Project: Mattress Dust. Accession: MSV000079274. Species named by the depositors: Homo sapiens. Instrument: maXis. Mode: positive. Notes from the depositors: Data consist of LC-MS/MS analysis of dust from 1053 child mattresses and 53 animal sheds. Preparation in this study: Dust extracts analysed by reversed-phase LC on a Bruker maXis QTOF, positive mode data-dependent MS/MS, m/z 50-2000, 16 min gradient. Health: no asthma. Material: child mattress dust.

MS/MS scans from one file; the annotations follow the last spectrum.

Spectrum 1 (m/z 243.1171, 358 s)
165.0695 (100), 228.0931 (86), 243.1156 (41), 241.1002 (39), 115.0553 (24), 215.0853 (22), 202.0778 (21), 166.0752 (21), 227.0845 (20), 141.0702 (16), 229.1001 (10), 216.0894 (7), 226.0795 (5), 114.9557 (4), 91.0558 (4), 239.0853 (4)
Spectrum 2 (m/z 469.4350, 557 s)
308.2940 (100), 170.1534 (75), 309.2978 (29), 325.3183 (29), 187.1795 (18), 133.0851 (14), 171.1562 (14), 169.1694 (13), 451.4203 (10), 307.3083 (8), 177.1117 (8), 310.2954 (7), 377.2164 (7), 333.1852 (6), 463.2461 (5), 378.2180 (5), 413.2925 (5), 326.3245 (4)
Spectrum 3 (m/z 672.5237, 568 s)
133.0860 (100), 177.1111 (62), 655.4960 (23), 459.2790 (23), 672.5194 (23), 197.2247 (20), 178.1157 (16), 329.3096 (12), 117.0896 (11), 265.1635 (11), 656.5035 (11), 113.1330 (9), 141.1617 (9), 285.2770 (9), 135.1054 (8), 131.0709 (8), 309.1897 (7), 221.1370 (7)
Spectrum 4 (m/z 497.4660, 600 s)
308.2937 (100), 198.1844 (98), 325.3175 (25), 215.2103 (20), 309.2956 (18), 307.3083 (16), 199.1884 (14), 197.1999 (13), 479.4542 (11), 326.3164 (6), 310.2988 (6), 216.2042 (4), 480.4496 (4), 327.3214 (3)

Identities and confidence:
1 (243.1171): Composition C19H15+; not identified further.
Ranked candidates for C19H16O [M+H-H2O]+: 1-naphthalen-1-yl-3-phenylprop-2-en-1-ol, OC(C=Cc1ccccc1)c1cccc2ccccc12 (0.08); 3-naphthalen-2-yl-1-phenylprop-2-en-1-ol, OC(C=Cc1ccc2ccccc2c1)c1ccccc1 (0.06); 1-naphthalen-2-yl-3-phenylprop-2-en-1-ol, OC(C=Cc1ccccc1)c1ccc2ccccc2c1 (0.05); none of these (0.81)
Assigned peaks: 243.1156 = C19H15+ precursor; 229.1001 = C18H13+ (loss of CH2); 227.0845 = C18H11+ (loss of CH4); 215.0853 = C17H11+ (loss of C2H4); 165.0695 = C13H9+ (loss of C6H6); 141.0702 = C11H9+; 115.0553 = C9H7+; 91.0558 = C7H7+
2 (469.4350): C28H57N2O3+; most likely C28H56N2O3 as [M+H]+. No structure assigned. Class: Fatty Acyls.
Ranked candidates for C28H56N2O3 [M+H]+: 12-hydroxy-N-[2-(octanoylamino)ethyl]octadecanamide, CCCCCCCC(=O)NCCNC(=O)CCCCCCCCCCC(O)CCCCCC (0.48); none of these (0.52)
Assigned peaks: 451.4203 = C28H55N2O2+ (loss of H2O); 325.3183 = C20H41N2O+; 308.2940 = C20H38NO+; 307.3083 = C20H39N2+; 187.1795 = C10H23N2O+; 170.1534 = C10H20NO+; 169.1694 = C10H21N2+
3 (672.5237): C34H74NO11+; most likely C34H70O11 as [M+NH4]+. No structure assigned. Class: Organooxygen compounds. Confidence 0.98.
Ranked candidates for C34H70O11 [M+NH4]+: CCCCCCCCCCCCCCOCCOCCOCCOCCOCCOCCOCCOCCOCCOCCO (0.44); none of these (0.56)
Assigned peaks: 672.5194 = C34H74NO11+ precursor; 655.4960 = C34H71O11+ (loss of NH3); 459.2790 = C20H43O11+; 309.1897 = C14H29O7+; 285.2770 = C18H37O2+; 265.1635 = C12H25O6+; 221.1370 = C10H21O5+; 197.2247 = C14H29+; 131.0709 = C6H11O3+; 117.0896 = C6H13O2+; 113.1330 = C8H17+
4 (497.4660): C30H61N2O3+; most likely C30H60N2O3 as [M+H]+. No structure assigned. Class: Fatty Acyls.
Ranked candidates for C30H60N2O3 [M+H]+: N-[2-(decanoylamino)ethyl]-12-hydroxyoctadecanamide, CCCCCCCCCC(=O)NCCNC(=O)CCCCCCCCCCC(O)CCCCCC (0.48); none of these (0.52)
Assigned peaks: 479.4542 = C30H59N2O2+ (loss of H2O); 325.3175 = C20H41N2O+; 308.2937 = C20H38NO+; 307.3083 = C20H39N2+; 215.2103 = C12H27N2O+; 198.1844 = C12H24NO+; 197.1999 = C12H25N2+
